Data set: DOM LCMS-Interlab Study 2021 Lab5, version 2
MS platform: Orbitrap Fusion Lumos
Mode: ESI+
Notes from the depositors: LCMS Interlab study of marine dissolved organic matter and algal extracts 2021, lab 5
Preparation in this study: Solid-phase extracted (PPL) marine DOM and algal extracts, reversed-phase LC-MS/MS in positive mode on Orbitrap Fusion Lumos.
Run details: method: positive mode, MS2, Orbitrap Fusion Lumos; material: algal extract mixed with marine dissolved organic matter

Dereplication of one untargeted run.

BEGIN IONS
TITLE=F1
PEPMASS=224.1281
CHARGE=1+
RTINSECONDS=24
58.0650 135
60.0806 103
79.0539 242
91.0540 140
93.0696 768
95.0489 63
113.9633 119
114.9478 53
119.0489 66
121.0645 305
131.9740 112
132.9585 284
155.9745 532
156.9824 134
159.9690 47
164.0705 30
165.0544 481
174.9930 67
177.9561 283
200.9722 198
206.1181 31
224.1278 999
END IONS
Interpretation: The ion is C12H18NO3+. (p = 1.00).
Fragment ions: m/z 224.1278 C12H18NO3+ (precursor); m/z 165.0544 C9H9O3+ loss of C3H9N; m/z 121.0645 C8H9O+ loss of C4H9NO2; m/z 119.0489 C8H7O+ loss of C4H11NO2; m/z 95.0489 C6H7O+ loss of C6H11NO2; m/z 93.0696 C7H9+ loss of C5H9NO3; m/z 91.0540 C7H7+ loss of C5H11NO3; m/z 79.0539 C6H7+ loss of C6H11NO3; m/z 60.0806 C3H10N+ loss of C9H8O3; m/z 58.0650 C3H8N+ loss of C9H10O3

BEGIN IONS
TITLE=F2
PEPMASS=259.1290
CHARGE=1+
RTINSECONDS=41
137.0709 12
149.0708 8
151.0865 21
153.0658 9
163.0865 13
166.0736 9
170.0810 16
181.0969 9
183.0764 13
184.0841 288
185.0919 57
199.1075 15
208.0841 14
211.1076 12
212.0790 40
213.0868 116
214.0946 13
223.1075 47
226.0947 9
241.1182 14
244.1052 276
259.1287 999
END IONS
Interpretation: The ion is C11H19N2O5+. (p = 1.00).
Fragment ions: m/z 259.1287 C11H19N2O5+ (precursor); m/z 244.1052 C10H16N2O5+•; m/z 241.1182 C11H17N2O4+ loss of H2O; m/z 223.1075 C11H15N2O3+ loss of 2 H2O; m/z 213.0868 C9H13N2O4+ loss of C2H6O; m/z 212.0790 C9H12N2O4+•; m/z 211.1076 C10H15N2O3+ loss of CH4O2; m/z 199.1075 C9H15N2O3+ loss of C2H4O2; m/z 185.0919 C8H13N2O3+ loss of C3H6O2; m/z 184.0841 C8H12N2O3+•; m/z 183.0764 C8H11N2O3+ loss of C3H8O2; m/z 170.0810 C8H12NO3+ loss of C3H7NO2; m/z 163.0865 C9H11N2O+ loss of C2H8O4; m/z 151.0865 C8H11N2O+ loss of C3H8O4; m/z 137.0709 C7H9N2O+ loss of C4H10O4

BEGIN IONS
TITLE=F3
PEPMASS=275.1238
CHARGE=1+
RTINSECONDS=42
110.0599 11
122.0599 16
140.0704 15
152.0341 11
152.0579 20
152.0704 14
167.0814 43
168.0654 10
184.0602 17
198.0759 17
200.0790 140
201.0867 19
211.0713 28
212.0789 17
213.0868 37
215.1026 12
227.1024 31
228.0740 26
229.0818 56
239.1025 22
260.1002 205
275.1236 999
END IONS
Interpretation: C11H19N2O6+; most likely C11H18N2O6 as [M+H]+. No structure assigned. (p = 0.99).
Fragment ions: m/z 275.1236 C11H19N2O6+ (precursor); m/z 260.1002 C10H16N2O6+•; m/z 239.1025 C11H15N2O4+ loss of 2 H2O; m/z 229.0818 C9H13N2O5+ loss of C2H6O; m/z 228.0740 C9H12N2O5+•; m/z 227.1024 C10H15N2O4+ loss of CH4O2; m/z 215.1026 C9H15N2O4+ loss of C2H4O2; m/z 213.0868 C9H13N2O4+ loss of C2H6O2; m/z 211.0713 C9H11N2O4+ loss of C2H8O2; m/z 201.0867 C8H13N2O4+ loss of C3H6O2; m/z 200.0790 C8H12N2O4+•; m/z 198.0759 C9H12NO4+ loss of C2H7NO2; m/z 184.0602 C8H10NO4+ loss of C3H9NO2; m/z 168.0654 C8H10NO3+ loss of C3H9NO3; m/z 167.0814 C8H11N2O2+ loss of C3H8O4; m/z 152.0704 C8H10NO2+ loss of C3H9NO4; m/z 140.0704 C7H10NO2+ loss of C4H9NO4; m/z 122.0599 C7H8NO+ loss of C4H11NO5; m/z 110.0599 C6H8NO+ loss of C5H11NO5

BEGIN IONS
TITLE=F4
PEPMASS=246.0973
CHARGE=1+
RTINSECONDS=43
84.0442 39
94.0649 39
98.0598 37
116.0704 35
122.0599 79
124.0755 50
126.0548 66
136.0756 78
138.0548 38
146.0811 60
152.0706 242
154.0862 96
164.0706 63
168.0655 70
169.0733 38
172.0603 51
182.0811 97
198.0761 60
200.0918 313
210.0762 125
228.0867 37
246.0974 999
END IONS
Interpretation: The ion is C10H16NO6+. Class: Carboxylic acids and derivatives. (p = 1.00).
Fragment ions: m/z 246.0974 C10H16NO6+ (precursor); m/z 228.0867 C10H14NO5+ loss of H2O; m/z 210.0762 C10H12NO4+ loss of 2 H2O; m/z 200.0918 C9H14NO4+ loss of CH2O2; m/z 198.0761 C9H12NO4+ loss of CH4O2; m/z 182.0811 C9H12NO3+ loss of CH2O2 + H2O; m/z 172.0603 C7H10NO4+ loss of C3H6O2; m/z 169.0733 C8H11NO3+•; m/z 168.0655 C8H10NO3+ loss of C2H6O3; m/z 164.0706 C9H10NO2+ loss of CH6O4; m/z 154.0862 C8H12NO2+ loss of C2H4O4; m/z 152.0706 C8H10NO2+ loss of C2H6O4; m/z 146.0811 C6H12NO3+ loss of C4H4O3; m/z 138.0548 C7H8NO2+ loss of C3H8O4; m/z 136.0756 C8H10NO+ loss of C2H6O5; m/z 126.0548 C6H8NO2+ loss of C4H8O4; m/z 124.0755 C7H10NO+ loss of C3H6O5; m/z 122.0599 C7H8NO+ loss of C3H8O5; m/z 116.0704 C5H10NO2+ loss of C5H6O4; m/z 98.0598 C5H8NO+ loss of C5H8O5; m/z 94.0649 C6H8N+ loss of C4H8O6; m/z 84.0442 C4H6NO+ loss of C6H10O5

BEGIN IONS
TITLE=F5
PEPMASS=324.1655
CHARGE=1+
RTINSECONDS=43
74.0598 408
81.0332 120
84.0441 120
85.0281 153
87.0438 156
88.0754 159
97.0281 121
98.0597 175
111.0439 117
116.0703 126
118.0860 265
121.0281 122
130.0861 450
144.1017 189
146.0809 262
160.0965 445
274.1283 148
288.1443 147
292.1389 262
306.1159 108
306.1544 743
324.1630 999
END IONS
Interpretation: The ion is C13H26NO8+. (p = 1.00).
Fragment ions: m/z 324.1630 C13H26NO8+ (precursor); m/z 306.1544 C13H24NO7+ loss of H2O; m/z 292.1389 C12H22NO7+ loss of CH4O; m/z 288.1443 C13H22NO6+ loss of 2 H2O; m/z 274.1283 C12H20NO6+ loss of CH6O2; m/z 160.0965 C7H14NO3+ loss of C6H12O5; m/z 146.0809 C6H12NO3+ loss of C7H14O5; m/z 144.1017 C7H14NO2+ loss of C6H12O6; m/z 130.0861 C6H12NO2+ loss of C7H14O6; m/z 121.0281 C7H5O2+; m/z 118.0860 C5H12NO2+; m/z 116.0703 C5H10NO2+; m/z 111.0439 C6H7O2+; m/z 98.0597 C5H8NO+; m/z 97.0281 C5H5O2+; m/z 88.0754 C4H10NO+; m/z 87.0438 C4H7O2+; m/z 85.0281 C4H5O2+; m/z 84.0441 C4H6NO+; m/z 81.0332 C5H5O+; m/z 74.0598 C3H8NO+

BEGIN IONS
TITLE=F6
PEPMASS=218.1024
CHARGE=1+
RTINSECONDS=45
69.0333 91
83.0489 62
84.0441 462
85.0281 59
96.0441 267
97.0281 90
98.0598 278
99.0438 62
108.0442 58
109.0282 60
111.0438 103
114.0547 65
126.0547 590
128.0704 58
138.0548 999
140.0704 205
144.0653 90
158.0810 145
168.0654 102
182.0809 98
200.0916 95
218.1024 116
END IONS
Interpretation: The ion is C9H16NO5+. May be an in-source fragment. (p = 1.00).
Fragment ions: m/z 218.1024 C9H16NO5+ (precursor); m/z 200.0916 C9H14NO4+ loss of H2O; m/z 182.0809 C9H12NO3+ loss of 2 H2O; m/z 168.0654 C8H10NO3+ loss of CH6O2; m/z 158.0810 C7H12NO3+ loss of C2H4O2; m/z 144.0653 C6H10NO3+ loss of C3H6O2; m/z 140.0704 C7H10NO2+ loss of C2H6O3; m/z 138.0548 C7H8NO2+ loss of C2H8O3; m/z 128.0704 C6H10NO2+ loss of C3H6O3; m/z 126.0547 C6H8NO2+ loss of C3H8O3; m/z 114.0547 C5H8NO2+ loss of C4H8O3; m/z 111.0438 C6H7O2+ loss of C3H9NO3; m/z 109.0282 C6H5O2+ loss of C3H11NO3; m/z 108.0442 C6H6NO+ loss of C3H10O4; m/z 99.0438 C5H7O2+ loss of C4H9NO3; m/z 98.0598 C5H8NO+ loss of C4H8O4; m/z 97.0281 C5H5O2+ loss of C4H11NO3; m/z 96.0441 C5H6NO+ loss of C4H10O4; m/z 85.0281 C4H5O2+ loss of C5H11NO3; m/z 84.0441 C4H6NO+ loss of C5H10O4; m/z 83.0489 C5H7O+ loss of C4H9NO4; m/z 69.0333 C4H5O+ loss of C5H11NO4

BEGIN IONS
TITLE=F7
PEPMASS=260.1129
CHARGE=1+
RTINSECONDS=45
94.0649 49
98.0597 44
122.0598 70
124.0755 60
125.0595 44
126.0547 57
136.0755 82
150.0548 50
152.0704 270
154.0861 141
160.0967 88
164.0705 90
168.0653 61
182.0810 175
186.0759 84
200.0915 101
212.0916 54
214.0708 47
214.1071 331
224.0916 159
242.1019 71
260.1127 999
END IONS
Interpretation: C11H18NO6+; most likely C11H17NO6 as [M+H]+. No structure assigned. Class: Carboxylic acids and derivatives. (p = 0.97).
Fragment ions: m/z 260.1127 C11H18NO6+ (precursor); m/z 242.1019 C11H16NO5+ loss of H2O; m/z 224.0916 C11H14NO4+ loss of 2 H2O; m/z 214.1071 C10H16NO4+ loss of CH2O2; m/z 214.0708 C9H12NO5+ loss of C2H6O; m/z 212.0916 C10H14NO4+ loss of CH4O2; m/z 200.0915 C9H14NO4+ loss of C2H4O2; m/z 186.0759 C8H12NO4+ loss of C3H6O2; m/z 182.0810 C9H12NO3+ loss of C2H6O3; m/z 168.0653 C8H10NO3+ loss of C3H8O3; m/z 164.0705 C9H10NO2+ loss of C2H8O4; m/z 160.0967 C7H14NO3+ loss of C4H4O3; m/z 154.0861 C8H12NO2+ loss of C3H6O4; m/z 152.0704 C8H10NO2+ loss of C3H8O4; m/z 150.0548 C8H8NO2+ loss of C3H10O4; m/z 136.0755 C8H10NO+ loss of C3H8O5; m/z 126.0547 C6H8NO2+ loss of C5H10O4; m/z 125.0595 C7H9O2+ loss of C4H9NO4; m/z 124.0755 C7H10NO+ loss of C4H8O5; m/z 122.0598 C7H8NO+ loss of C4H10O5; m/z 98.0597 C5H8NO+ loss of C6H10O5; m/z 94.0649 C6H8N+ loss of C5H10O6

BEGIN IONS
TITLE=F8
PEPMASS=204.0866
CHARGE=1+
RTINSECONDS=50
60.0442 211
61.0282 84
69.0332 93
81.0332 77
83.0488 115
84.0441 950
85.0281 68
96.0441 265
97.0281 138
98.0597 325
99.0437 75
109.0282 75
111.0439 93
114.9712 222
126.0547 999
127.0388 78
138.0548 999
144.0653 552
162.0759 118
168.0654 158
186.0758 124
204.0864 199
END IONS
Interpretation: The ion is C8H14NO5+. Class: Organooxygen compounds. May be an in-source fragment. (p = 1.00).
Fragment ions: m/z 204.0864 C8H14NO5+ (precursor); m/z 186.0758 C8H12NO4+ loss of H2O; m/z 168.0654 C8H10NO3+ loss of 2 H2O; m/z 162.0759 C6H12NO4+ loss of C2H2O; m/z 144.0653 C6H10NO3+ loss of C2H4O2; m/z 138.0548 C7H8NO2+ loss of CH6O3; m/z 127.0388 C6H7O3+ loss of C2H7NO2; m/z 126.0547 C6H8NO2+ loss of C2H6O3; m/z 111.0439 C6H7O2+ loss of C2H7NO3; m/z 109.0282 C6H5O2+ loss of C2H9NO3; m/z 99.0437 C5H7O2+ loss of C3H7NO3; m/z 98.0597 C5H8NO+ loss of C3H6O4; m/z 97.0281 C5H5O2+ loss of C3H9NO3; m/z 96.0441 C5H6NO+ loss of C3H8O4; m/z 85.0281 C4H5O2+ loss of C4H9NO3; m/z 84.0441 C4H6NO+ loss of C4H8O4; m/z 83.0488 C5H7O+ loss of C3H7NO4; m/z 81.0332 C5H5O+ loss of C3H9NO4; m/z 69.0332 C4H5O+ loss of C4H9NO4; m/z 61.0282 C2H5O2+ loss of C6H9NO3; m/z 60.0442 C2H6NO+ loss of C6H8O4

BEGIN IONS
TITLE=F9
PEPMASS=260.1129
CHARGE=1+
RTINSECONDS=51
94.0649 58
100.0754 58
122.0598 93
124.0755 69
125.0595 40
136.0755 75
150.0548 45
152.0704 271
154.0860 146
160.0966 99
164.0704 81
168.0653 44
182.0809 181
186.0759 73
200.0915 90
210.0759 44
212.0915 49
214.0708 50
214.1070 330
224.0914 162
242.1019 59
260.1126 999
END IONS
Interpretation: C11H18NO6+; most likely C11H17NO6 as [M+H]+. No structure assigned. (p = 0.97).
Fragment ions: m/z 260.1126 C11H18NO6+ (precursor); m/z 242.1019 C11H16NO5+ loss of H2O; m/z 224.0914 C11H14NO4+ loss of 2 H2O; m/z 214.1070 C10H16NO4+ loss of CH2O2; m/z 214.0708 C9H12NO5+ loss of C2H6O; m/z 212.0915 C10H14NO4+ loss of CH4O2; m/z 210.0759 C10H12NO4+ loss of CH6O2; m/z 200.0915 C9H14NO4+ loss of C2H4O2; m/z 186.0759 C8H12NO4+ loss of C3H6O2; m/z 182.0809 C9H12NO3+ loss of C2H6O3; m/z 168.0653 C8H10NO3+ loss of C3H8O3; m/z 164.0704 C9H10NO2+ loss of C2H8O4; m/z 160.0966 C7H14NO3+ loss of C4H4O3; m/z 154.0860 C8H12NO2+ loss of C3H6O4; m/z 152.0704 C8H10NO2+ loss of C3H8O4; m/z 150.0548 C8H8NO2+ loss of C3H10O4; m/z 136.0755 C8H10NO+ loss of C3H8O5; m/z 125.0595 C7H9O2+ loss of C4H9NO4; m/z 124.0755 C7H10NO+ loss of C4H8O5; m/z 122.0598 C7H8NO+ loss of C4H10O5; m/z 100.0754 C5H10NO+ loss of C6H8O5; m/z 94.0649 C6H8N+ loss of C5H10O6

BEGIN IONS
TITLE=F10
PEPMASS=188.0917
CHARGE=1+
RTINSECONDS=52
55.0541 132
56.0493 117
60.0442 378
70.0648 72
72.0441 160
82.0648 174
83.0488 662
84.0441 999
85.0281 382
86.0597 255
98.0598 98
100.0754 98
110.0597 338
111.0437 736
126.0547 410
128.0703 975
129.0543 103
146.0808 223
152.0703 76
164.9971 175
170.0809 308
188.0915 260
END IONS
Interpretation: The ion is C8H14NO4+. Class: Organooxygen compounds. (p = 1.00).
Fragment ions: m/z 188.0915 C8H14NO4+ (precursor); m/z 170.0809 C8H12NO3+ loss of H2O; m/z 152.0703 C8H10NO2+ loss of 2 H2O; m/z 146.0808 C6H12NO3+ loss of C2H2O; m/z 129.0543 C6H9O3+ loss of C2H5NO; m/z 128.0703 C6H10NO2+ loss of C2H4O2; m/z 126.0547 C6H8NO2+ loss of C2H6O2; m/z 111.0437 C6H7O2+ loss of C2H7NO2; m/z 110.0597 C6H8NO+ loss of C2H6O3; m/z 100.0754 C5H10NO+ loss of C3H4O3; m/z 98.0598 C5H8NO+ loss of C3H6O3; m/z 86.0597 C4H8NO+ loss of C4H6O3; m/z 85.0281 C4H5O2+ loss of C4H9NO2; m/z 84.0441 C4H6NO+ loss of C4H8O3; m/z 83.0488 C5H7O+ loss of C3H7NO3; m/z 82.0648 C5H8N+ loss of C3H6O4; m/z 72.0441 C3H6NO+ loss of C5H8O3; m/z 70.0648 C4H8N+ loss of C4H6O4; m/z 60.0442 C2H6NO+ loss of C6H8O3; m/z 56.0493 C3H6N+ loss of C5H8O4; m/z 55.0541 C4H7+ loss of C4H7NO4

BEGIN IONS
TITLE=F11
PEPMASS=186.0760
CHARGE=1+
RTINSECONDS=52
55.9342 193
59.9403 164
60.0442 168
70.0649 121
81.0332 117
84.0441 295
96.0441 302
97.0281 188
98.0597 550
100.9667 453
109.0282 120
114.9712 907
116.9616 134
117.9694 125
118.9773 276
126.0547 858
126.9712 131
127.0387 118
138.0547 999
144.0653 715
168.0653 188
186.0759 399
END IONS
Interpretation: The ion is C8H12NO4+. May be an in-source fragment. (p = 0.99).
Fragment ions: m/z 186.0759 C8H12NO4+ (precursor); m/z 168.0653 C8H10NO3+ loss of H2O; m/z 144.0653 C6H10NO3+ loss of C2H2O; m/z 138.0547 C7H8NO2+ loss of CH4O2; m/z 127.0387 C6H7O3+ loss of C2H5NO; m/z 126.0547 C6H8NO2+ loss of C2H4O2; m/z 109.0282 C6H5O2+ loss of C2H7NO2; m/z 98.0597 C5H8NO+ loss of C3H4O3; m/z 97.0281 C5H5O2+ loss of C3H7NO2; m/z 96.0441 C5H6NO+ loss of C3H6O3; m/z 84.0441 C4H6NO+ loss of C4H6O3; m/z 81.0332 C5H5O+ loss of C3H7NO3; m/z 70.0649 C4H8N+ loss of C4H4O4; m/z 60.0442 C2H6NO+ loss of C6H6O3

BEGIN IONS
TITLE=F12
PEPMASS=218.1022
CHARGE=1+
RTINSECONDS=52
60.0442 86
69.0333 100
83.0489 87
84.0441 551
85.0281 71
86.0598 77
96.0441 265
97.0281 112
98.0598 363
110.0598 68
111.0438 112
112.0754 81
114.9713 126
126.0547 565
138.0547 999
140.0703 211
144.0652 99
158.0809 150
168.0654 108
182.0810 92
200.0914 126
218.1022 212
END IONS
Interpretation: The ion is C9H16NO5+. May be an in-source fragment. (p = 1.00).
Fragment ions: m/z 218.1022 C9H16NO5+ (precursor); m/z 200.0914 C9H14NO4+ loss of H2O; m/z 182.0810 C9H12NO3+ loss of 2 H2O; m/z 168.0654 C8H10NO3+ loss of CH6O2; m/z 158.0809 C7H12NO3+ loss of C2H4O2; m/z 144.0652 C6H10NO3+ loss of C3H6O2; m/z 140.0703 C7H10NO2+ loss of C2H6O3; m/z 138.0547 C7H8NO2+ loss of C2H8O3; m/z 126.0547 C6H8NO2+ loss of C3H8O3; m/z 112.0754 C6H10NO+ loss of C3H6O4; m/z 111.0438 C6H7O2+ loss of C3H9NO3; m/z 110.0598 C6H8NO+ loss of C3H8O4; m/z 98.0598 C5H8NO+ loss of C4H8O4; m/z 97.0281 C5H5O2+ loss of C4H11NO3; m/z 96.0441 C5H6NO+ loss of C4H10O4; m/z 86.0598 C4H8NO+ loss of C5H8O4; m/z 85.0281 C4H5O2+ loss of C5H11NO3; m/z 84.0441 C4H6NO+ loss of C5H10O4; m/z 83.0489 C5H7O+ loss of C4H9NO4; m/z 69.0333 C4H5O+ loss of C5H11NO4; m/z 60.0442 C2H6NO+ loss of C7H10O4

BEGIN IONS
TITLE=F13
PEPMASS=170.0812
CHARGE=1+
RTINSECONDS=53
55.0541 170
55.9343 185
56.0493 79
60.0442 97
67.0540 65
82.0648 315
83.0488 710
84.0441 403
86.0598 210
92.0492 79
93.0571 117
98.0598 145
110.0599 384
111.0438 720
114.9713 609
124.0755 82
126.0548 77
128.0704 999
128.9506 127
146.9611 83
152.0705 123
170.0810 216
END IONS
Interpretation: The ion is C8H12NO3+. (p = 1.00).
Fragment ions: m/z 170.0810 C8H12NO3+ (precursor); m/z 152.0705 C8H10NO2+ loss of H2O; m/z 128.0704 C6H10NO2+ loss of C2H2O; m/z 126.0548 C6H8NO2+ loss of C2H4O; m/z 124.0755 C7H10NO+ loss of CH2O2; m/z 111.0438 C6H7O2+ loss of C2H5NO; m/z 110.0599 C6H8NO+ loss of C2H4O2; m/z 98.0598 C5H8NO+ loss of C3H4O2; m/z 93.0571 C6H7N+•; m/z 92.0492 C6H6N+ loss of C2H6O3; m/z 86.0598 C4H8NO+ loss of C4H4O2; m/z 84.0441 C4H6NO+ loss of C4H6O2; m/z 83.0488 C5H7O+ loss of C3H5NO2; m/z 82.0648 C5H8N+ loss of C3H4O3; m/z 67.0540 C5H7+ loss of C3H5NO3; m/z 60.0442 C2H6NO+ loss of C6H6O2; m/z 56.0493 C3H6N+ loss of C5H6O3; m/z 55.0541 C4H7+ loss of C4H5NO3

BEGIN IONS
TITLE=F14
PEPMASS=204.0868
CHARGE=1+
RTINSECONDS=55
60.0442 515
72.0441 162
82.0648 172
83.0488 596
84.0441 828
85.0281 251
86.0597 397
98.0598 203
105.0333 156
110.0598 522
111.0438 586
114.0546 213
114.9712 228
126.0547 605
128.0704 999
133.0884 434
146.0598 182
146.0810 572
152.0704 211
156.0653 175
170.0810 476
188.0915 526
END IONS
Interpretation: The ion is C8H14NO5+. Class: Organooxygen compounds. (p = 0.99).
Fragment ions: m/z 156.0653 C7H10NO3+ loss of CH4O2; m/z 146.0810 C6H12NO3+ loss of C2H2O2; m/z 128.0704 C6H10NO2+ loss of C2H4O3; m/z 126.0547 C6H8NO2+ loss of C2H6O3; m/z 114.0546 C5H8NO2+ loss of C3H6O3; m/z 111.0438 C6H7O2+ loss of C2H7NO3; m/z 110.0598 C6H8NO+ loss of C2H6O4; m/z 105.0333 C7H5O+ loss of CH9NO4; m/z 98.0598 C5H8NO+ loss of C3H6O4; m/z 86.0597 C4H8NO+ loss of C4H6O4; m/z 85.0281 C4H5O2+ loss of C4H9NO3; m/z 84.0441 C4H6NO+ loss of C4H8O4; m/z 83.0488 C5H7O+ loss of C3H7NO4; m/z 82.0648 C5H8N+ loss of C3H6O5; m/z 72.0441 C3H6NO+ loss of C5H8O4; m/z 60.0442 C2H6NO+ loss of C6H8O4

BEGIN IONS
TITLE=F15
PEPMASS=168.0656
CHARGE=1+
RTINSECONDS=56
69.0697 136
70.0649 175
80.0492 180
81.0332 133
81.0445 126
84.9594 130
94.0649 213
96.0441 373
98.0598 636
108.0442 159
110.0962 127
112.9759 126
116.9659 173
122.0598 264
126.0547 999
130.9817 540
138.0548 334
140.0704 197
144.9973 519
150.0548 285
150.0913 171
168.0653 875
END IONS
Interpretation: The ion is C8H10NO3+. (p = 1.00).
Fragment ions: m/z 168.0653 C8H10NO3+ (precursor); m/z 150.0548 C8H8NO2+ loss of H2O; m/z 140.0704 C7H10NO2+ loss of CO; m/z 138.0548 C7H8NO2+ loss of CH2O; m/z 126.0547 C6H8NO2+ loss of C2H2O; m/z 122.0598 C7H8NO+ loss of CH2O2; m/z 108.0442 C6H6NO+ loss of C2H4O2; m/z 98.0598 C5H8NO+ loss of C3H2O2; m/z 96.0441 C5H6NO+ loss of C3H4O2; m/z 94.0649 C6H8N+ loss of C2H2O3; m/z 81.0332 C5H5O+ loss of C3H5NO2; m/z 80.0492 C5H6N+ loss of C3H4O3; m/z 70.0649 C4H8N+ loss of C4H2O3; m/z 69.0697 C5H9+ loss of C3HNO3

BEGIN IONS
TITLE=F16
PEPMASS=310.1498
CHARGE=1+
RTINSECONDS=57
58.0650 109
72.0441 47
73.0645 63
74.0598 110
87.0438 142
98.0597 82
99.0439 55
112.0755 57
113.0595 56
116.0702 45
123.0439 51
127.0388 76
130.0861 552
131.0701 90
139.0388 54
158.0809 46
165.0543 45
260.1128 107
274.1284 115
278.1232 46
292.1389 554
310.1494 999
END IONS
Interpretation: The ion is C12H24NO8+. (p = 1.00).
Fragment ions: m/z 310.1494 C12H24NO8+ (precursor); m/z 292.1389 C12H22NO7+ loss of H2O; m/z 278.1232 C11H20NO7+ loss of CH4O; m/z 274.1284 C12H20NO6+ loss of 2 H2O; m/z 260.1128 C11H18NO6+ loss of CH6O2; m/z 165.0543 C9H9O3+ loss of C3H15NO5; m/z 158.0809 C7H12NO3+ loss of C5H12O5; m/z 139.0388 C7H7O3+ loss of C5H17NO5; m/z 131.0701 C6H11O3+ loss of C6H13NO5; m/z 130.0861 C6H12NO2+ loss of C6H12O6; m/z 127.0388 C6H7O3+ loss of C6H17NO5; m/z 123.0439 C7H7O2+ loss of C5H17NO6; m/z 116.0702 C5H10NO2+ loss of C7H14O6; m/z 113.0595 C6H9O2+ loss of C6H15NO6; m/z 112.0755 C6H10NO+ loss of C6H14O7; m/z 99.0439 C5H7O2+; m/z 98.0597 C5H8NO+; m/z 87.0438 C4H7O2+; m/z 74.0598 C3H8NO+; m/z 73.0645 C4H9O+; m/z 72.0441 C3H6NO+; m/z 58.0650 C3H8N+

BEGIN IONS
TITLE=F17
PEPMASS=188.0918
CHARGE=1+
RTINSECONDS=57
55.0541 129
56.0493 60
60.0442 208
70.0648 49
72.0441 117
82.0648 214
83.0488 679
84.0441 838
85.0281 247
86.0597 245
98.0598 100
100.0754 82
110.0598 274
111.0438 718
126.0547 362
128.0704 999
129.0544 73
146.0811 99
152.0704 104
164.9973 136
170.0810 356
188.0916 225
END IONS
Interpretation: The ion is C8H14NO4+. Class: Organooxygen compounds. (p = 1.00).
Fragment ions: m/z 188.0916 C8H14NO4+ (precursor); m/z 170.0810 C8H12NO3+ loss of H2O; m/z 152.0704 C8H10NO2+ loss of 2 H2O; m/z 146.0811 C6H12NO3+ loss of C2H2O; m/z 129.0544 C6H9O3+ loss of C2H5NO; m/z 128.0704 C6H10NO2+ loss of C2H4O2; m/z 126.0547 C6H8NO2+ loss of C2H6O2; m/z 111.0438 C6H7O2+ loss of C2H7NO2; m/z 110.0598 C6H8NO+ loss of C2H6O3; m/z 100.0754 C5H10NO+ loss of C3H4O3; m/z 98.0598 C5H8NO+ loss of C3H6O3; m/z 86.0597 C4H8NO+ loss of C4H6O3; m/z 85.0281 C4H5O2+ loss of C4H9NO2; m/z 84.0441 C4H6NO+ loss of C4H8O3; m/z 83.0488 C5H7O+ loss of C3H7NO3; m/z 82.0648 C5H8N+ loss of C3H6O4; m/z 72.0441 C3H6NO+ loss of C5H8O3; m/z 70.0648 C4H8N+ loss of C4H6O4; m/z 60.0442 C2H6NO+ loss of C6H8O3; m/z 56.0493 C3H6N+ loss of C5H8O4; m/z 55.0541 C4H7+ loss of C4H7NO4

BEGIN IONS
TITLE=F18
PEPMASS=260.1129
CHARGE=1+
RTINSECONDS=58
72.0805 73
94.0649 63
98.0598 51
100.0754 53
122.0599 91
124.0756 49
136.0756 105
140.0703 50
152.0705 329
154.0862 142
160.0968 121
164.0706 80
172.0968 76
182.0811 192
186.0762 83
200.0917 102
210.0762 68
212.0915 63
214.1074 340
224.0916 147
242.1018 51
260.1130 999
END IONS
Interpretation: The ion is C11H18NO6+. Class: Carboxylic acids and derivatives. (p = 1.00).
Fragment ions: m/z 260.1130 C11H18NO6+ (precursor); m/z 242.1018 C11H16NO5+ loss of H2O; m/z 224.0916 C11H14NO4+ loss of 2 H2O; m/z 214.1074 C10H16NO4+ loss of CH2O2; m/z 212.0915 C10H14NO4+ loss of CH4O2; m/z 210.0762 C10H12NO4+ loss of CH6O2; m/z 200.0917 C9H14NO4+ loss of C2H4O2; m/z 186.0762 C8H12NO4+ loss of C3H6O2; m/z 182.0811 C9H12NO3+ loss of C2H6O3; m/z 172.0968 C8H14NO3+ loss of C3H4O3; m/z 164.0706 C9H10NO2+ loss of C2H8O4; m/z 160.0968 C7H14NO3+ loss of C4H4O3; m/z 154.0862 C8H12NO2+ loss of C3H6O4; m/z 152.0705 C8H10NO2+ loss of C3H8O4; m/z 140.0703 C7H10NO2+ loss of C4H8O4; m/z 136.0756 C8H10NO+ loss of C3H8O5; m/z 124.0756 C7H10NO+ loss of C4H8O5; m/z 122.0599 C7H8NO+ loss of C4H10O5; m/z 100.0754 C5H10NO+ loss of C6H8O5; m/z 98.0598 C5H8NO+ loss of C6H10O5; m/z 94.0649 C6H8N+ loss of C5H10O6; m/z 72.0805 C4H10N+ loss of C7H8O6

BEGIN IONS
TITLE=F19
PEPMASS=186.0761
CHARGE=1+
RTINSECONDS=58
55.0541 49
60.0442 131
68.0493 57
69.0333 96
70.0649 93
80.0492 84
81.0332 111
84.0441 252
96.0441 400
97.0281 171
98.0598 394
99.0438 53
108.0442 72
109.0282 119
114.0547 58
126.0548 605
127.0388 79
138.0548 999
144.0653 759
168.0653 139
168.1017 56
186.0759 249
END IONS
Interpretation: The ion is C8H12NO4+. May be an in-source fragment. (p = 1.00).
Fragment ions: m/z 186.0759 C8H12NO4+ (precursor); m/z 168.0653 C8H10NO3+ loss of H2O; m/z 144.0653 C6H10NO3+ loss of C2H2O; m/z 138.0548 C7H8NO2+ loss of CH4O2; m/z 127.0388 C6H7O3+ loss of C2H5NO; m/z 126.0548 C6H8NO2+ loss of C2H4O2; m/z 114.0547 C5H8NO2+ loss of C3H4O2; m/z 109.0282 C6H5O2+ loss of C2H7NO2; m/z 108.0442 C6H6NO+ loss of C2H6O3; m/z 99.0438 C5H7O2+ loss of C3H5NO2; m/z 98.0598 C5H8NO+ loss of C3H4O3; m/z 97.0281 C5H5O2+ loss of C3H7NO2; m/z 96.0441 C5H6NO+ loss of C3H6O3; m/z 84.0441 C4H6NO+ loss of C4H6O3; m/z 81.0332 C5H5O+ loss of C3H7NO3; m/z 80.0492 C5H6N+ loss of C3H6O4; m/z 70.0649 C4H8N+ loss of C4H4O4; m/z 69.0333 C4H5O+ loss of C4H7NO3; m/z 68.0493 C4H6N+ loss of C4H6O4; m/z 60.0442 C2H6NO+ loss of C6H6O3; m/z 55.0541 C4H7+ loss of C4H5NO4

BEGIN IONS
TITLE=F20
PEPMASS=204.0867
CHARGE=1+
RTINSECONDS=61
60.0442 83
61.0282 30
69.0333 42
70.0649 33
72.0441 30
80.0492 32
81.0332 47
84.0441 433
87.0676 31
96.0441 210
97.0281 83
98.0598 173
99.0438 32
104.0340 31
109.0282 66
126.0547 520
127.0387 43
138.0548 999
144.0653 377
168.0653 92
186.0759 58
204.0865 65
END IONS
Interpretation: Level 2: N-acetylglucosamine | C8H15NO6 | [M+H-H2O]+ | CC(O)=NC1C(O)OC(CO)C(O)C1O The isomer N-Acetyl-D-Mannosamine (CC(=O)NC(C=O)C(O)C(O)C(O)CO) fits about as well.
Fragment ions: m/z 204.0865 C8H14NO5+ (precursor); m/z 186.0759 C8H12NO4+ loss of H2O; m/z 168.0653 C8H10NO3+ loss of 2 H2O; m/z 144.0653 C6H10NO3+ loss of C2H4O2; m/z 138.0548 C7H8NO2+ loss of CH6O3; m/z 127.0387 C6H7O3+ loss of C2H7NO2; m/z 126.0547 C6H8NO2+ loss of C2H6O3; m/z 109.0282 C6H5O2+ loss of C2H9NO3; m/z 99.0438 C5H7O2+ loss of C3H7NO3; m/z 98.0598 C5H8NO+ loss of C3H6O4; m/z 97.0281 C5H5O2+ loss of C3H9NO3; m/z 96.0441 C5H6NO+ loss of C3H8O4; m/z 84.0441 C4H6NO+ loss of C4H8O4; m/z 81.0332 C5H5O+ loss of C3H9NO4; m/z 80.0492 C5H6N+ loss of C3H8O5; m/z 72.0441 C3H6NO+ loss of C5H8O4; m/z 70.0649 C4H8N+ loss of C4H6O5; m/z 69.0333 C4H5O+ loss of C4H9NO4; m/z 61.0282 C2H5O2+ loss of C6H9NO3; m/z 60.0442 C2H6NO+ loss of C6H8O4

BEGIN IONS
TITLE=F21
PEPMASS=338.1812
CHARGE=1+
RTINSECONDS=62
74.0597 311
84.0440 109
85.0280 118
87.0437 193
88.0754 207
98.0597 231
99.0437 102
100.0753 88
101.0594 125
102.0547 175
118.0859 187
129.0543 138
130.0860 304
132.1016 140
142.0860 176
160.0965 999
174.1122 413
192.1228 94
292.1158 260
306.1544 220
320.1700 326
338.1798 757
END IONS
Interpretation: The ion is C14H28NO8+. Class: Organooxygen compounds. (p = 1.00).
Fragment ions: m/z 338.1798 C14H28NO8+ (precursor); m/z 320.1700 C14H26NO7+ loss of H2O; m/z 306.1544 C13H24NO7+ loss of CH4O; m/z 192.1228 C8H18NO4+ loss of C6H10O4; m/z 174.1122 C8H16NO3+ loss of C6H12O5; m/z 160.0965 C7H14NO3+ loss of C7H14O5; m/z 142.0860 C7H12NO2+ loss of C7H16O6; m/z 132.1016 C6H14NO2+; m/z 130.0860 C6H12NO2+; m/z 129.0543 C6H9O3+; m/z 118.0859 C5H12NO2+; m/z 102.0547 C4H8NO2+; m/z 101.0594 C5H9O2+; m/z 100.0753 C5H10NO+; m/z 99.0437 C5H7O2+; m/z 98.0597 C5H8NO+; m/z 88.0754 C4H10NO+; m/z 87.0437 C4H7O2+; m/z 85.0280 C4H5O2+; m/z 84.0440 C4H6NO+; m/z 74.0597 C3H8NO+

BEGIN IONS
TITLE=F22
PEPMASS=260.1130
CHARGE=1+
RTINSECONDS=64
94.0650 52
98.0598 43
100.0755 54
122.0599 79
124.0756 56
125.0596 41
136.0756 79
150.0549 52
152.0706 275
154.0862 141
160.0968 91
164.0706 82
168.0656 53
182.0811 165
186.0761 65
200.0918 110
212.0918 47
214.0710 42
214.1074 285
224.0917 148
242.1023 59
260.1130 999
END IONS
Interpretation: C11H18NO6+; most likely C11H17NO6 as [M+H]+. No structure assigned. Class: Carboxylic acids and derivatives. (p = 0.97).
Fragment ions: m/z 260.1130 C11H18NO6+ (precursor); m/z 242.1023 C11H16NO5+ loss of H2O; m/z 224.0917 C11H14NO4+ loss of 2 H2O; m/z 214.1074 C10H16NO4+ loss of CH2O2; m/z 214.0710 C9H12NO5+ loss of C2H6O; m/z 212.0918 C10H14NO4+ loss of CH4O2; m/z 200.0918 C9H14NO4+ loss of C2H4O2; m/z 186.0761 C8H12NO4+ loss of C3H6O2; m/z 182.0811 C9H12NO3+ loss of C2H6O3; m/z 168.0656 C8H10NO3+ loss of C3H8O3; m/z 164.0706 C9H10NO2+ loss of C2H8O4; m/z 160.0968 C7H14NO3+ loss of C4H4O3; m/z 154.0862 C8H12NO2+ loss of C3H6O4; m/z 152.0706 C8H10NO2+ loss of C3H8O4; m/z 150.0549 C8H8NO2+ loss of C3H10O4; m/z 136.0756 C8H10NO+ loss of C3H8O5; m/z 125.0596 C7H9O2+ loss of C4H9NO4; m/z 124.0756 C7H10NO+ loss of C4H8O5; m/z 122.0599 C7H8NO+ loss of C4H10O5; m/z 100.0755 C5H10NO+ loss of C6H8O5; m/z 98.0598 C5H8NO+ loss of C6H10O5; m/z 94.0650 C6H8N+ loss of C5H10O6

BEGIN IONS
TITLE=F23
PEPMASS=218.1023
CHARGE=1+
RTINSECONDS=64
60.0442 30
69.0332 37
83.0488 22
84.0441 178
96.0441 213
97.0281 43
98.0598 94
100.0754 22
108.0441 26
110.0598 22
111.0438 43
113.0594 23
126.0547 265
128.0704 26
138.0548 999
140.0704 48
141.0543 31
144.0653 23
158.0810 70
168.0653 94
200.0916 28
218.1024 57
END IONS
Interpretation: The ion is C9H16NO5+. Class: Organooxygen compounds. May be an in-source fragment. (p = 1.00).
Fragment ions: m/z 218.1024 C9H16NO5+ (precursor); m/z 168.0653 C8H10NO3+ loss of CH6O2; m/z 158.0810 C7H12NO3+ loss of C2H4O2; m/z 140.0704 C7H10NO2+ loss of C2H6O3; m/z 138.0548 C7H8NO2+ loss of C2H8O3; m/z 126.0547 C6H8NO2+ loss of C3H8O3; m/z 111.0438 C6H7O2+ loss of C3H9NO3; m/z 98.0598 C5H8NO+ loss of C4H8O4; m/z 97.0281 C5H5O2+ loss of C4H11NO3; m/z 96.0441 C5H6NO+ loss of C4H10O4; m/z 84.0441 C4H6NO+ loss of C5H10O4

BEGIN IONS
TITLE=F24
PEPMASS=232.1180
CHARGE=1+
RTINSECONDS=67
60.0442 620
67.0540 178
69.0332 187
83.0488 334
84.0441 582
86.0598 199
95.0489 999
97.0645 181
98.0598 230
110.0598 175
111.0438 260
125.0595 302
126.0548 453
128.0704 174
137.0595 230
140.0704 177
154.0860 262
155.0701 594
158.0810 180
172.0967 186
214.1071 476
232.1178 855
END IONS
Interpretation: The ion is C10H18NO5+. (p = 1.00).
Fragment ions: m/z 232.1178 C10H18NO5+ (precursor); m/z 214.1071 C10H16NO4+ loss of H2O; m/z 172.0967 C8H14NO3+ loss of C2H4O2; m/z 158.0810 C7H12NO3+ loss of C3H6O2; m/z 155.0701 C8H11O3+ loss of C2H7NO2; m/z 154.0860 C8H12NO2+ loss of C2H6O3; m/z 140.0704 C7H10NO2+ loss of C3H8O3; m/z 137.0595 C8H9O2+ loss of C2H9NO3; m/z 128.0704 C6H10NO2+ loss of C4H8O3; m/z 126.0548 C6H8NO2+ loss of C4H10O3; m/z 125.0595 C7H9O2+ loss of C3H9NO3; m/z 111.0438 C6H7O2+ loss of C4H11NO3; m/z 110.0598 C6H8NO+ loss of C4H10O4; m/z 98.0598 C5H8NO+ loss of C5H10O4; m/z 97.0645 C6H9O+ loss of C4H9NO4; m/z 95.0489 C6H7O+ loss of C4H11NO4; m/z 86.0598 C4H8NO+ loss of C6H10O4; m/z 84.0441 C4H6NO+ loss of C6H12O4; m/z 83.0488 C5H7O+ loss of C5H11NO4; m/z 69.0332 C4H5O+ loss of C6H13NO4; m/z 67.0540 C5H7+ loss of C5H11NO5; m/z 60.0442 C2H6NO+ loss of C8H12O4

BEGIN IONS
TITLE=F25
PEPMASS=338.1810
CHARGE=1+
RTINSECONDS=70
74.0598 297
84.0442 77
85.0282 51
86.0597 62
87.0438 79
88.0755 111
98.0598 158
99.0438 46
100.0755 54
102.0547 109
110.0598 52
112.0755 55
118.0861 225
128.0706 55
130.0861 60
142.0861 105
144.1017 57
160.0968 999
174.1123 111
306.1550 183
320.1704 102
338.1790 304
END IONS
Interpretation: The ion is C14H28NO8+. Class: Organooxygen compounds. (p = 1.00).
Fragment ions: m/z 338.1790 C14H28NO8+ (precursor); m/z 320.1704 C14H26NO7+ loss of H2O; m/z 306.1550 C13H24NO7+ loss of CH4O; m/z 174.1123 C8H16NO3+ loss of C6H12O5; m/z 160.0968 C7H14NO3+ loss of C7H14O5; m/z 144.1017 C7H14NO2+ loss of C7H14O6; m/z 142.0861 C7H12NO2+ loss of C7H16O6; m/z 130.0861 C6H12NO2+; m/z 128.0706 C6H10NO2+; m/z 118.0861 C5H12NO2+; m/z 112.0755 C6H10NO+; m/z 110.0598 C6H8NO+; m/z 102.0547 C4H8NO2+; m/z 100.0755 C5H10NO+; m/z 99.0438 C5H7O2+; m/z 98.0598 C5H8NO+; m/z 88.0755 C4H10NO+; m/z 87.0438 C4H7O2+; m/z 86.0597 C4H8NO+; m/z 85.0282 C4H5O2+; m/z 84.0442 C4H6NO+; m/z 74.0598 C3H8NO+
